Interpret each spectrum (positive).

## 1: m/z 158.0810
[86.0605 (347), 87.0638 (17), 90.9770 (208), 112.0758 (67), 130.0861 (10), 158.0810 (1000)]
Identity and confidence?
Composition C7H12NO3+; not identified further. Retention 6.9 min.
Fragment ions: 86.0605 C4H8NO+ (loss of C3H4O2) | 112.0758 C6H10NO+ (loss of CH2O2) | 158.0810 C7H12NO3+ precursor

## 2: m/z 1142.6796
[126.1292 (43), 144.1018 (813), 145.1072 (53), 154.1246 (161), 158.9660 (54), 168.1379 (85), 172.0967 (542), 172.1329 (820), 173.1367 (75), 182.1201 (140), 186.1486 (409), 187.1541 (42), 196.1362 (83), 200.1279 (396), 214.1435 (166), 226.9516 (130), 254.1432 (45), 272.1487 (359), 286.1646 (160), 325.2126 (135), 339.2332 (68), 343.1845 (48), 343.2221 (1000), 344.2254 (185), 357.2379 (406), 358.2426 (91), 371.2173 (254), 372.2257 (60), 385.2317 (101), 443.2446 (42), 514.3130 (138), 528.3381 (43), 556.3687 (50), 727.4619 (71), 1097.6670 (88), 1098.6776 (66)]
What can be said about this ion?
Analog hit: valinomycin | CC1OC(=O)C(C(C)C)NC(=O)C(C(C)C)OC(=O)C(C(C)C)NC(=O)C(C)OC(=O)C(C(C)C)NC(=O)C(C(C)C)OC(=O)C(C(C)C)NC(=O)C(C)OC(=O)C(C(C)C)NC(=O)C(C(C)C)OC(=O)C(C(C)C)NC1=O | [M+NH4]+ | delta +14.0157 | +CH2. So [M+NH4]+ of C55H92N6O18. The scaffold is a hypothesis. Retention 6.8 min.
Fragment ions: 144.1018 C7H14NO2+ | 168.1379 C10H18NO+ | 172.0967 C8H14NO3+ | 172.1329 C9H18NO2+ | 186.1486 C10H20NO2+ | 200.1279 C10H18NO3+ | 214.1435 C11H20NO3+ | 272.1487 C13H22NO5+ | 286.1646 C14H24NO5+ | 339.2332 C23H31O2+ | 343.2221 C17H31N2O5+ | 357.2379 C18H33N2O5+ | 371.2173 C18H31N2O6+

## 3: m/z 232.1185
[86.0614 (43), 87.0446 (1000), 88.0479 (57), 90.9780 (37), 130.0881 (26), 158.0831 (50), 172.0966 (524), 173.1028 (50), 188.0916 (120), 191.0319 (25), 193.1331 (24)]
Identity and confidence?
Likely formula C10H17NO5 ([M+H]+, ion C10H18NO5+). Likely class: Carboxylic acids and derivatives. Retention 6.9 min.
Structure candidates for C10H17NO5 [M+H]+, most likely first: 2-[acetyl(2-acetyloxyethyl)amino]ethyl acetate, CC(=O)OCCN(CCOC(C)=O)C(C)=O, p=47% | something else, p=53%
Fragment ions: 87.0446 C4H7O2+ (loss of C6H11NO3) | 172.0966 C8H14NO3+ (loss of C2H4O2) | 188.0916 C8H14NO4+ (loss of C2H4O)

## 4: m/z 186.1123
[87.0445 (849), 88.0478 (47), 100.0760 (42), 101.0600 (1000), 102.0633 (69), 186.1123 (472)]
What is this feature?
Composition C9H16NO3+; not identified further. Retention 6.7 min.
Fragment ions: 87.0445 C4H7O2+ (loss of C5H9NO) | 100.0760 C5H10NO+ (loss of C4H6O2) | 101.0600 C5H9O2+ (loss of C4H7NO) | 186.1123 C9H16NO3+ precursor

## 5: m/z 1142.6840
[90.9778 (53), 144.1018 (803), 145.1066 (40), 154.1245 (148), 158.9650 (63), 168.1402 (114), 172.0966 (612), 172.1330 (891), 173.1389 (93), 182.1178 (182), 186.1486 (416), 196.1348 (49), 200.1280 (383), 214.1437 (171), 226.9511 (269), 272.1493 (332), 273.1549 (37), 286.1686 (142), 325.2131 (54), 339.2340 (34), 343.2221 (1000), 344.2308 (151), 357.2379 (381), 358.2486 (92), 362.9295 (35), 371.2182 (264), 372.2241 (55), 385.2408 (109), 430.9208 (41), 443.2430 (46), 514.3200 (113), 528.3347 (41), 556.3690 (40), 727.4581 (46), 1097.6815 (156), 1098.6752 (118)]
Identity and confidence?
Likely formula C55H92N6O18 ([M+NH4]+, ion C55H96N7O18+). Likely class: Peptidomimetics. Retention 6.9 min.
Fragment ions: 144.1018 C7H14NO2+ | 172.0966 C8H14NO3+ | 172.1330 C9H18NO2+ | 182.1178 C10H16NO2+ | 186.1486 C10H20NO2+ | 200.1280 C10H18NO3+ | 214.1437 C11H20NO3+ | 272.1493 C13H22NO5+ | 286.1686 C17H22N2O2+• | 343.2221 C17H31N2O5+ | 357.2379 C18H33N2O5+ | 358.2486 C21H32N3O2+ | 385.2408 C13H33N6O7+ | 1097.6815 C54H95N7O16+•

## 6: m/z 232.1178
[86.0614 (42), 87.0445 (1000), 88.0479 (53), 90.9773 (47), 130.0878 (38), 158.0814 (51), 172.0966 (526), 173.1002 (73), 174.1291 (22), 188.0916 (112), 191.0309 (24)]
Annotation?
Likely formula C10H17NO5 ([M+H]+, ion C10H18NO5+). Likely class: Carboxylic acids and derivatives. Retention 6.7 min.
Structure candidates for C10H17NO5 [M+H]+, most likely first: 2-[acetyl(2-acetyloxyethyl)amino]ethyl acetate, CC(=O)OCCN(CCOC(C)=O)C(C)=O, p=47% | something else, p=53%
Fragment ions: 87.0445 C4H7O2+ (loss of C6H11NO3) | 158.0814 C7H12NO3+ (loss of C3H6O2) | 172.0966 C8H14NO3+ (loss of C2H4O2) | 188.0916 C8H14NO4+ (loss of C2H4O)

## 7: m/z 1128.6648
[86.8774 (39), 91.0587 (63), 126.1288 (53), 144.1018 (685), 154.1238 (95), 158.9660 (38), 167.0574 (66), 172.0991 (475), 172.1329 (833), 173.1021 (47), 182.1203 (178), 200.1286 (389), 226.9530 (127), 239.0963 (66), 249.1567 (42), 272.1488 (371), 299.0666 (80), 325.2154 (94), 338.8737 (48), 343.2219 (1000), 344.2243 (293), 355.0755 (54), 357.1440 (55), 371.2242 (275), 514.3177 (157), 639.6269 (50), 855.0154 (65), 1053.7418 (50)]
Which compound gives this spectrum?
Level 3: C54H90N6O18 | [M+NH4]+ | valinomycin or isomer | CC1OC(=O)C(C(C)C)NC(=O)C(C(C)C)OC(=O)C(C(C)C)NC(=O)C(C)OC(=O)C(C(C)C)NC(=O)C(C(C)C)OC(=O)C(C(C)C)NC(=O)C(C)OC(=O)C(C(C)C)NC(=O)C(C(C)C)OC(=O)C(C(C)C)NC1=O. Class: Organic acids and derivatives / Peptidomimetics. Retention 6.9 min.
Fragment ions: 144.1018 C7H14NO2+ | 172.0991 C11H12N2+• | 172.1329 C9H18NO2+ | 200.1286 C10H18NO3+ | 272.1488 C13H22NO5+ | 325.2154 C22H29O2+ | 343.2219 C17H31N2O5+

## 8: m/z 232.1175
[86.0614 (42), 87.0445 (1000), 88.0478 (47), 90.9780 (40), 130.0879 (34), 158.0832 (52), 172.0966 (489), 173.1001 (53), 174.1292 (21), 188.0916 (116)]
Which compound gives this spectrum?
Likely formula C10H17NO5 ([M+H]+, ion C10H18NO5+). Likely class: Carboxylic acids and derivatives. Retention 6.8 min.
Structure candidates for C10H17NO5 [M+H]+, most likely first: 2-[acetyl(2-acetyloxyethyl)amino]ethyl acetate, CC(=O)OCCN(CCOC(C)=O)C(C)=O, p=47% | something else, p=53%
Fragment ions: 87.0445 C4H7O2+ (loss of C6H11NO3) | 172.0966 C8H14NO3+ (loss of C2H4O2) | 188.0916 C8H14NO4+ (loss of C2H4O)

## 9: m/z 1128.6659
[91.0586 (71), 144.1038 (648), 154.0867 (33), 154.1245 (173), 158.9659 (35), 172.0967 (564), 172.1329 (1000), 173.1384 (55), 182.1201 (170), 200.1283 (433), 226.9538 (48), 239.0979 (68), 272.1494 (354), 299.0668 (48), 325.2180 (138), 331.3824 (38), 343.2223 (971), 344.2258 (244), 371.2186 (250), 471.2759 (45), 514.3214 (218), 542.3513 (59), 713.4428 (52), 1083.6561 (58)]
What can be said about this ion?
[M+NH4]+ of C54H90N6O18. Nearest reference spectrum valinomycin, CC1OC(=O)C(C(C)C)NC(=O)C(C(C)C)OC(=O)C(C(C)C)NC(=O)C(C)OC(=O)C(C(C)C)NC(=O)C(C(C)C)OC(=O)C(C(C)C)NC(=O)C(C)OC(=O)C(C(C)C)NC(=O)C(C(C)C)OC(=O)C(C(C)C)NC1=O; the fit is partial, so an isomer is as likely. (Organic acids and derivatives > Peptidomimetics). Retention 6.8 min.
Fragment ions: 154.0867 C8H12NO2+ | 172.0967 C8H14NO3+ | 172.1329 C9H18NO2+ | 200.1283 C10H18NO3+ | 272.1494 C13H22NO5+ | 343.2223 C17H31N2O5+

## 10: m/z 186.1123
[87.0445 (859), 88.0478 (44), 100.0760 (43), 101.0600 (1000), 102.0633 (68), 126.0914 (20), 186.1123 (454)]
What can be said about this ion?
Composition C9H16NO3+; not identified further. Retention 7.0 min.
Fragment ions: 87.0445 C4H7O2+ (loss of C5H9NO) | 100.0760 C5H10NO+ (loss of C4H6O2) | 101.0600 C5H9O2+ (loss of C4H7NO) | 186.1123 C9H16NO3+ precursor

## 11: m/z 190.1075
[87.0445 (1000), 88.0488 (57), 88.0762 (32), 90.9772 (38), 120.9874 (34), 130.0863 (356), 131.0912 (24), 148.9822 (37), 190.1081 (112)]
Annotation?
Composition C8H16NO4+; not identified further. Likely class: Carboxylic acids and derivatives. Retention 6.8 min.
Fragment ions: 87.0445 C4H7O2+ (loss of C4H9NO2) | 130.0863 C6H12NO2+ (loss of C2H4O2) | 190.1081 C8H16NO4+ precursor

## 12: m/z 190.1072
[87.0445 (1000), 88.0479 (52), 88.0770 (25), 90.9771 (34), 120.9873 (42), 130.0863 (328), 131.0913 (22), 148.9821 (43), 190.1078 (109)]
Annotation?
Composition C8H16NO4+; not identified further. Likely class: Carboxylic acids and derivatives. Retention 6.9 min.
Fragment ions: 87.0445 C4H7O2+ (loss of C4H9NO2) | 130.0863 C6H12NO2+ (loss of C2H4O2) | 190.1078 C8H16NO4+ precursor

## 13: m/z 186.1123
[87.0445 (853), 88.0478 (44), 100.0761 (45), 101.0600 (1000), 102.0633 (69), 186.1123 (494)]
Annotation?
Composition C9H16NO3+; not identified further. Retention 6.9 min.
Fragment ions: 87.0445 C4H7O2+ (loss of C5H9NO) | 100.0761 C5H10NO+ (loss of C4H6O2) | 101.0600 C5H9O2+ (loss of C4H7NO) | 186.1123 C9H16NO3+ precursor

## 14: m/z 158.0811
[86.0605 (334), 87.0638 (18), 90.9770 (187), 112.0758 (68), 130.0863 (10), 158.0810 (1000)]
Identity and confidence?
Composition C7H12NO3+; not identified further. Retention 6.8 min.
Fragment ions: 86.0605 C4H8NO+ (loss of C3H4O2) | 112.0758 C6H10NO+ (loss of CH2O2) | 158.0810 C7H12NO3+ precursor

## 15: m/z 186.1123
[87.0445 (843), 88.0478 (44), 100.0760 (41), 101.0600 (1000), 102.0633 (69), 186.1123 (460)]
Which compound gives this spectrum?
Composition C9H16NO3+; not identified further. Retention 6.8 min.
Fragment ions: 87.0445 C4H7O2+ (loss of C5H9NO) | 100.0760 C5H10NO+ (loss of C4H6O2) | 101.0600 C5H9O2+ (loss of C4H7NO) | 186.1123 C9H16NO3+ precursor

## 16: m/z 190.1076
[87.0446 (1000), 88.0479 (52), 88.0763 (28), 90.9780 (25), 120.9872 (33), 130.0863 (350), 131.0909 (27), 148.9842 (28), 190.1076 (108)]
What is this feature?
Composition C8H16NO4+; not identified further. Likely class: Carboxylic acids and derivatives. Retention 6.7 min.
Fragment ions: 87.0446 C4H7O2+ (loss of C4H9NO2) | 130.0863 C6H12NO2+ (loss of C2H4O2) | 190.1076 C8H16NO4+ precursor

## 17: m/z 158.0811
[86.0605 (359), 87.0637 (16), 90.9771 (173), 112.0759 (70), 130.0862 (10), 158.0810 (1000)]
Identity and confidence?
Composition C7H12NO3+; not identified further. Retention 6.7 min.
Fragment ions: 86.0605 C4H8NO+ (loss of C3H4O2) | 112.0759 C6H10NO+ (loss of CH2O2) | 158.0810 C7H12NO3+ precursor

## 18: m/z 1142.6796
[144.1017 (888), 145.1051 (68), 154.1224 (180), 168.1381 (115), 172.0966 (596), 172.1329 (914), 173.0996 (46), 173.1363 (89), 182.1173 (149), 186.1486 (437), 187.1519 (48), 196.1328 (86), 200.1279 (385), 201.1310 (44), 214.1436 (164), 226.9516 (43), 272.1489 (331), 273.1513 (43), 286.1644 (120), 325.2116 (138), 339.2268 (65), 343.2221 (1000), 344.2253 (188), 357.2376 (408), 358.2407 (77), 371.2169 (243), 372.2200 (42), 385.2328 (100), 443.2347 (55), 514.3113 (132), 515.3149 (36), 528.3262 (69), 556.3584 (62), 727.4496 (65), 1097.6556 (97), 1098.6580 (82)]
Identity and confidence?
Level 3: related to the [M+NH4]+ ion of valinomycin, CC1OC(=O)C(C(C)C)NC(=O)C(C(C)C)OC(=O)C(C(C)C)NC(=O)C(C)OC(=O)C(C(C)C)NC(=O)C(C(C)C)OC(=O)C(C(C)C)NC(=O)C(C)OC(=O)C(C(C)C)NC(=O)C(C(C)C)OC(=O)C(C(C)C)NC1=O, with +CH2 (+14.0157 Da). So [M+NH4]+ of C55H92N6O18. The link is tentative. Retention 6.7 min.
Fragment ions: 144.1017 C7H14NO2+ | 154.1224 C9H16NO+ | 168.1381 C10H18NO+ | 172.0966 C8H14NO3+ | 172.1329 C9H18NO2+ | 182.1173 C10H16NO2+ | 186.1486 C10H20NO2+ | 196.1328 C11H18NO2+ | 200.1279 C10H18NO3+ | 214.1436 C11H20NO3+ | 272.1489 C13H22NO5+ | 286.1644 C14H24NO5+ | 325.2116 C17H29N2O4+ | 343.2221 C17H31N2O5+ | 357.2376 C18H33N2O5+ | 371.2169 C18H31N2O6+ | 385.2328 C19H33N2O6+ | 1097.6556 C54H93N6O17+ (loss of CH3NO) | 1098.6580 C53H92N7O17+ (loss of C2H4O)

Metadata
Organism: Rothia sp.
Instrument: Q-Exactive
Study design: Non-targeted LC-MS/MS profiling of methanol extracts from two Rothia isolates, with an agar blank, to look at their metabolites including valinomycin. The design compares two isolates.
Preparation in this study: Methanol extracts of Rothia isolates analysed by non-targeted LC-MS/MS on a Q-Exactive.
This injection: strain: isolate 4; extract: methanol
Dataset: Rothia Isolates
